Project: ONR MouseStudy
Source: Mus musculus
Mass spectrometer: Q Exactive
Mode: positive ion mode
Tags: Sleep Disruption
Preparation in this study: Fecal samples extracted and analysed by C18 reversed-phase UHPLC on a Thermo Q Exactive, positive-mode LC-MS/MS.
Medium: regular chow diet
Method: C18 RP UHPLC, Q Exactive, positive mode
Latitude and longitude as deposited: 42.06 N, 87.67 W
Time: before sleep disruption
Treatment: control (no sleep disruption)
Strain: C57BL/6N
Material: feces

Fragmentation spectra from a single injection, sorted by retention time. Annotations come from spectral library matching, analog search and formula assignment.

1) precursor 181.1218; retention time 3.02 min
55.0184:34[C3H3O+] 55.0548:8[C4H7+] 67.0546:35[C5H7+] 69.0702:11[C5H9+] 71.0495:7[C4H7O+] 79.0545:27[C6H7+] 81.0701:26[C6H9+] 83.0493:68[C5H7O+ (loss of C6H10O)] 83.0856:8[C6H11+ (loss of C5H6O2)] 91.0543:13[C7H7+ (loss of C4H10O2)] 93.0699:47[C7H9+ (loss of C4H8O2)] 95.0491:15[C6H7O+ (loss of C5H10O)] 95.0856:7[C7H11+ (loss of C4H6O2)] 97.0648:16[C6H9O+ (loss of C5H8O)] 99.0805:7[C6H11O+ (loss of C5H6O)] 107.0492:12[C7H7O+ (loss of C4H10O)] 107.0855:23[C8H11+ (loss of C3H6O2)] 111.0805:100[C7H11O+ (loss of C4H6O)] 112.0837:9 117.0698:8[C9H9+ (loss of C2H8O2)] 119.0855:17[C9H11+ (loss of C2H6O2)] 121.0648:9[C8H9O+ (loss of C3H8O)] 121.1011:35 135.1168:34[C10H15+ (loss of CH2O2)] 145.1012:21[C11H13+ (loss of 2 H2O)] 153.1274:20[C10H17O+ (loss of CO)] 163.1118:43[C11H15O+ (loss of H2O)] 181.1223:74[C11H17O2+ (precursor)]
Assignment: Composition C11H17O2+; not identified further. (p = 1.00)

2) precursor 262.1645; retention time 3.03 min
67.0546:6[C5H7+] 83.0493:3 109.1012:11[C8H13+] 111.0441:29[C6H7O2+] 111.0804:5[C7H11O+] 121.1011:4 135.1167:6[C10H15+] 145.1012:6[C11H13+] 147.1168:4 149.0961:4 153.1274:11[C10H17O+] 163.1118:32[C11H15O+ (loss of CH9NO4)] 164.1152:5 173.0961:8[C12H13O+ (loss of H11NO4)] 181.1223:44[C11H17O2+ (loss of CH7NO3)] 182.1256:6 191.1066:62[C12H15O2+ (loss of H9NO3)] 192.1100:9 209.1172:21[C12H17O3+ (loss of 2 H2O + NH3)] 227.1279:100[C12H19O4+ (loss of H2O + NH3)] 228.1312:16
Assignment: C12H24NO5+; most likely C12H20O5 as [M+NH4]+. No structure assigned. (p = 0.99).
Possible structures for C12H20O5 [M+NH4]+ (probability): 30% 4-Oxododecanedioic acid, O=C(O)CCCCCCCC(=O)CCC(=O)O; 4% 6-Oxododecanedioic acid, O=C(O)CCCCCC(=O)CCCCC(=O)O; 66% other

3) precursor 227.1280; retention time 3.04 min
55.0183:8[C3H3O+] 67.0546:24[C5H7+] 79.0544:8[C6H7+] 81.0700:12[C6H9+] 83.0493:28[C5H7O+] 93.0699:15[C7H9+] 97.0649:10[C6H9O+] 107.0855:12[C8H11+] 109.1013:17[C8H13+] 111.0441:100[C6H7O2+] 111.0804:29[C7H11O+] 119.0855:8[C9H11+] 121.1012:19 131.0856:8[C10H11+ (loss of C2H8O4)] 135.1168:29[C10H15+ (loss of C2H4O4)] 145.1012:19[C11H13+ (loss of CH6O4)] 147.1169:7[C11H15+ (loss of CH4O4)] 149.0961:8[C10H13O+ (loss of C2H6O3)] 153.1274:56[C10H17O+ (loss of C2H2O3)] 163.1118:74[C11H15O+ (loss of CH2O2 + H2O)] 164.1153:10 173.0961:15[C12H13O+ (loss of 3 H2O)] 181.1223:72[C11H17O2+ (loss of CH2O2)] 182.1258:11 191.1066:43[C12H15O2+ (loss of 2 H2O)] 192.1099:7 209.1172:11[C12H17O3+ (loss of H2O)] 227.1279:21[C12H19O4+ (precursor)]
Assignment: Composition C12H19O4+; not identified further. Possibly formed in the source. (p = 1.00)

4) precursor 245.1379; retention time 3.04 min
67.0546:19[C5H7+] 81.0700:7[C6H9+] 83.0493:14[C5H7O+] 93.0699:9[C7H9+] 95.0857:6[C7H11+] 97.0648:6[C6H9O+] 107.0856:8[C8H11+] 109.1012:22[C8H13+] 111.0441:83[C6H7O2+] 111.0805:18[C7H11O+] 112.0474:6 121.1012:15 131.0854:8[C10H11+] 135.1168:22[C10H15+] 145.1013:16[C11H13+] 147.1171:10[C11H15+ (loss of CH6O5)] 149.0962:9[C10H13O+ (loss of C2H8O4)] 153.1275:32[C10H17O+ (loss of C2H4O4)] 163.1118:75[C11H15O+ (loss of CH6O4)] 164.1151:11 173.0963:16[C12H13O+ (loss of H8O4)] 181.1224:97[C11H17O2+ (loss of CH2O2 + H2O)] 182.1259:12 191.1067:100[C12H15O2+ (loss of 3 H2O)] 192.1102:15 209.1173:19[C12H17O3+ (loss of 2 H2O)] 227.1280:73[C12H19O4+ (loss of H2O)] 228.1311:9
Assignment: C12H21O5+; most likely C12H20O5 as [M+H]+. No structure assigned. (p = 0.98).
Possible structures for C12H20O5 [M+H]+ (probability): 18% 4-Oxododecanedioic acid, O=C(O)CCCCCCCC(=O)CCC(=O)O; 82% other

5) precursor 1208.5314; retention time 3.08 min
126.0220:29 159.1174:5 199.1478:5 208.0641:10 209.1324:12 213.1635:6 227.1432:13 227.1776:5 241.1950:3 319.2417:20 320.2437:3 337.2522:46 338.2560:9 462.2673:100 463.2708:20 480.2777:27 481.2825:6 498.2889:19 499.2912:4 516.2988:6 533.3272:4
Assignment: Unassigned.

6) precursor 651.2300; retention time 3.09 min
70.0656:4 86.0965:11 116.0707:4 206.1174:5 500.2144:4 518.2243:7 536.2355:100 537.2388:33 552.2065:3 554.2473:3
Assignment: Unassigned.

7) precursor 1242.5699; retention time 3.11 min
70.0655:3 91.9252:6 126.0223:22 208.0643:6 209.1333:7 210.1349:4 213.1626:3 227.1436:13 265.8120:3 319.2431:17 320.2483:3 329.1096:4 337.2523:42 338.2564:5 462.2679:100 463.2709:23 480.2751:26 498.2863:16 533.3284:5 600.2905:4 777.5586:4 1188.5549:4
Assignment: Unknown.

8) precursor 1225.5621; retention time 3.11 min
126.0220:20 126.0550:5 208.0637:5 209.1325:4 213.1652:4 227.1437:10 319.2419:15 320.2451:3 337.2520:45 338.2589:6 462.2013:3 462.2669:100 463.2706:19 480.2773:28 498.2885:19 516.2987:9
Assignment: No confident match or formula.

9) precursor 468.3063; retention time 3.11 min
67.0546:4[C5H7+] 69.0703:3 70.0655:7[C4H8N+] 81.0701:6[C6H9+] 84.0810:12[C5H10N+] 86.0966:9[C5H12N+] 93.0699:4[C7H9+] 95.0604:7[C5H7N2+] 95.0856:4[C7H11+] 97.1013:3 99.0806:3 105.0699:3 107.0856:5[C8H11+] 109.0648:3 109.1013:4[C8H13+] 110.0714:74[C5H8N3+] 111.0745:4 112.0870:5[C5H10N3+] 119.0855:3 125.0960:3 133.1010:3 136.0758:4[C8H10NO+] 147.1170:3 156.0769:85[C6H10N3O2+] 157.0806:5 157.1338:3 422.3014:9[C23H40N3O4+ (loss of CH2O2)] 468.3071:100[C24H42N3O6+ (precursor)]
Assignment: C24H42N3O6+; most likely C24H41N3O6 as [M+H]+. No structure assigned. Likely class: Carboxylic acids and derivatives. (p = 0.90)

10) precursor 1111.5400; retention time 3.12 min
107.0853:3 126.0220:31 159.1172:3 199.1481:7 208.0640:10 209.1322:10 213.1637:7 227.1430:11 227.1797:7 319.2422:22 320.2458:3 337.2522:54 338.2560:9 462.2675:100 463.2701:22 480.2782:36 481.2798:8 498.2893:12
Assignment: Not annotated.

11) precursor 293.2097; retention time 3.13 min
55.0548:20[C4H7+] 67.0546:36[C5H7+] 71.0859:19[C5H11+] 79.0544:17[C6H7+] 81.0701:38[C6H9+] 83.0858:19[C6H11+] 91.0543:21[C7H7+] 93.0699:40[C7H9+] 95.0492:30[C6H7O+] 95.0856:79[C7H11+] 99.0804:19[C6H11O+] 105.0700:23[C8H9+] 107.0856:26[C8H11+] 109.0648:18[C7H9O+] 109.1012:35[C8H13+] 119.0855:33[C9H11+] 121.1011:21 131.0856:17[C10H11+] 133.1012:24 137.0961:33[C9H13O+] 147.1170:19[C11H15+] 151.1119:100[C10H15O+] 159.1169:17[C12H15+] 163.1120:16[C11H15O+] 177.1273:20[C12H17O+] 275.2000:64[C18H27O2+ (loss of H2O)] 276.2033:17 293.2100:61[C18H29O3+ (precursor)]
Assignment: Composition C18H29O3+; not identified further. Likely class: Fatty Acyls. (p = 1.00)

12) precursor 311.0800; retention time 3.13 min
68.0498:3 92.0495:16[C6H6N+] 108.0444:32[C6H6NO+] 154.0612:3[C6H8N3O2+] 155.0689:5 156.0114:64[C6H6NO2S+] 156.0769:74[C6H10N3O2+] 157.0152:4 157.0809:5 173.0584:3 218.0232:13[C6H8N3O4S+ (loss of C6H7N)] 230.0798:3 245.1031:17[C12H13N4O2+ (loss of H2O2S)] 246.1063:3 311.0802:100[C12H15N4O4S+ (precursor)]
Assignment: Level 2: Sulfadimethoxine | C12H14N4O4S | [M+H]+ | COc1cc(NS(=O)(=O)c2ccc(N)cc2)nc(OC)n1 The spectrum does not separate it from Sulfadoxine (COc1ncnc(NS(=O)(=O)c2ccc(N)cc2)c1OC). (Benzene and substituted derivatives)

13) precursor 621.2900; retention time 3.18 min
70.0654:25[C4H8N+] 86.0965:30[C5H12N+] 89.0599:26 140.0706:89[C7H10NO2+] 148.0038:36 148.0757:88[C9H10NO+] 149.9995:26 164.0707:69[C9H10NO2+] 166.0862:92[C9H12NO2+] 287.1387:71[C16H19N2O3+] 291.1696:19[C16H23N2O3+] 297.1228:44[C17H17N2O3+] 311.1382:85[C18H19N2O3+] 312.1443:34 313.1532:100[C18H21N2O3+] 314.1589:24 337.1182:57[C19H17N2O4+] 338.1259:38 339.1335:70[C19H19N2O4+] 340.1384:23 373.1766:48[C20H25N2O5+] 395.2547:17[C21H35N2O5+] 452.2185:77[C25H30N3O5+] 453.2233:24 462.2024:68[C26H28N3O5+] 463.2032:19 464.2166:20[C26H30N3O5+] 603.2807:24[C33H39N4O7+ (loss of H2O)]
Assignment: C33H41N4O8+; most likely C33H40N4O8 as [M+H]+. No structure assigned. Likely class: Tetrapyrroles and derivatives. (p = 0.95)

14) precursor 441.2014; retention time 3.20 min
145.0284:21[C9H5O2+] 177.0546:100[C10H9O3+ feruloyl acylium] 178.0580:10 248.1280:4[C14H18NO3+ (piece *CCCCNC(=O)C=Cc1ccc(O)c(OC)c1)] 265.1544:26[C14H21N2O3+ (piece *NCCCCNC(=O)C=Cc1ccc(O)c(OC)c1)] 266.1576:4
Assignment: [M+H]+ of Diferuloyl putrescine (C24H28N2O6); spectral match. COc1cc(C=CC(=O)NCCCCNC(=O)C=Cc2ccc(O)c(OC)c2)ccc1O. (Phenols)

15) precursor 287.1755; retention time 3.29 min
60.0813:10[C3H10N+] 85.0285:100[C4H5O2+] 127.1115:5[C8H15O+] 226.1592:3 228.1385:9[C15H18NO+ (loss of C2H5NO)] 229.1433:12 243.1852:4 270.1486:63[C17H20NO2+ (loss of NH3)] 271.1519:14 287.1747:6[C17H23N2O2+ (precursor)]
Assignment: C17H23N2O2+; most likely C17H22N2O2 as [M+H]+. No structure assigned. (p = 0.71)

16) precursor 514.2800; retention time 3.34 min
67.0546:5[C5H7+] 70.0654:10[C4H8N+] 81.0700:7[C6H9+] 84.0809:12[C5H10N+] 86.0965:6[C5H12N+] 93.0700:7[C7H9+] 95.0856:9[C7H11+] 107.0857:10[C8H11+] 109.1009:6[C8H13+] 116.0706:6[C5H10NO2+] 126.0219:100[C2H8NO3S+] 131.0859:5[C10H11+] 133.1009:6 140.0686:13 145.1012:6[C11H13+] 147.1164:6[C11H15+] 157.1010:5[C12H13+] 159.1173:7[C12H15+] 208.0638:6[C7H14NO4S+] 293.2125:5 335.2390:12 353.2487:10 354.2510:6[C16H36NO7+] 371.2582:6[C24H35O3+] 388.2556:5 460.2510:8[C26H38NO4S+ (loss of 3 H2O)] 478.2624:8[C26H40NO5S+ (loss of 2 H2O)] 496.2713:6[C26H42NO6S+ (loss of H2O)]
Assignment: C26H44NO7S+; most likely C26H43NO7S as [M+H]+. No structure assigned. Likely class: Steroids and steroid derivatives. (p = 0.89).
Possible structures for C26H43NO7S [M+H]+ (probability): 6% CC(CCC(=O)NCCS(=O)(=O)O)C1CCC2C3C(=O)C(O)C4CC(O)CCC4(C)C3CCC12C (in silico); 6% 7-oxo-taurodeoxycholate, CC(CCC(=O)NCCS(=O)(=O)O)C1CCC2C3C(=O)CC4CC(O)CCC4(C)C3CC(O)C12C; 88% other

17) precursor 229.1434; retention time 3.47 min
67.0546:7[C5H7+] 69.0703:5[C5H9+] 79.0544:3 81.0701:25[C6H9+] 83.0857:3 91.0542:11[C7H7+] 93.0699:5[C7H9+] 95.0856:4 97.0648:7[C6H9O+] 105.0699:17[C8H9+] 107.0855:7[C8H11+] 109.0648:5[C7H9O+] 119.0855:16[C9H11+] 121.1012:13 123.1168:23[C9H15+] 133.1012:6 147.1169:100[C11H15+ (loss of CH6O4)] 148.1202:13 157.1013:18[C12H13+ (loss of H8O4)] 165.1275:48[C11H17O+ (loss of CH2O2 + H2O)] 166.1308:5 175.1118:21[C12H15O+ (loss of 3 H2O)] 176.1152:3 193.1223:8[C12H17O2+ (loss of 2 H2O)] 211.1327:6[C12H19O3+ (loss of H2O)] 229.1435:98[C12H21O4+ (precursor)]
Assignment: Composition C12H21O4+; not identified further. (p = 1.00)

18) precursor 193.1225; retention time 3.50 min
58.0656:37 59.0496:7[C3H7O+] 67.0546:6[C5H7+] 81.0700:5[C6H9+] 91.0543:10[C7H7+] 93.0699:6[C7H9+] 95.0491:6[C6H7O+ (loss of C6H10O)] 97.0648:7[C6H9O+ (loss of C6H8O)] 105.0700:13[C8H9+ (loss of C4H8O2)] 107.0491:5[C7H7O+ (loss of C5H10O)] 107.9599:4 119.0857:10[C9H11+ (loss of C3H6O2)] 131.0856:6[C10H11+ (loss of C2H6O2)] 133.0650:13[C9H9O+ (loss of C3H8O)] 133.1011:20 135.0441:100[C8H7O2+ (loss of C4H10)] 147.1168:28[C11H15+ (loss of CH2O2)] 149.0956:6[C10H13O+ (loss of C2H4O)] 157.1014:21[C12H13+ (loss of 2 H2O)] 161.0598:6 170.9734:5 175.1118:33[C12H15O+ (loss of H2O)] 176.1154:5 193.1221:29[C12H17O2+ (precursor)]
Assignment: Composition C12H17O2+; not identified further. (p = 1.00)

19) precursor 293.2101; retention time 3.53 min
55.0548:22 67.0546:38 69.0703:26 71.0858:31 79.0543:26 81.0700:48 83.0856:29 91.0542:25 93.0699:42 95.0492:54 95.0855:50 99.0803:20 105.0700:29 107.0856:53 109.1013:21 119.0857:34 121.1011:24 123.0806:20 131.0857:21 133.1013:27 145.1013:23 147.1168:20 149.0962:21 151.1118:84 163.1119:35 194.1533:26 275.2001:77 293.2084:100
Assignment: No confident match or formula.

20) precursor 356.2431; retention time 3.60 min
57.0340:4[C3H5O+] 57.0704:4[C4H9+] 60.0813:18[C3H10N+] 67.0546:13[C5H7+] 69.0703:14[C5H9+] 71.0495:3[C4H7O+] 79.0545:9[C6H7+] 81.0701:8[C6H9+] 85.0286:30[C4H5O2+] 85.0649:6[C5H9O+] 93.0700:16[C7H9+] 95.0856:7[C7H11+] 97.0649:9[C6H9O+] 107.0856:16[C8H11+] 109.1012:7[C8H13+] 111.0805:6[C7H11O+] 135.1169:51[C10H15+] 136.1203:6 144.1019:5[C7H14NO2+] 145.0497:3[C6H9O4+] 149.1327:4[C11H17+] 153.1275:25[C10H17O+] 177.1276:5[C12H17O+] 195.1380:6[C12H19O2+] 203.0700:4 279.1588:3[C16H23O4+ (loss of C3H11NO)] 297.1691:3[C16H25O5+ (loss of C3H9N)] 356.2434:100[C19H34NO5+ (precursor)]
Assignment: Fragments are those of a acylcarnitine. Mass fits CAR 12:2;O, C19H33NO5, as [M+H]+. The places of the oxygens and of any double bond are not determined.
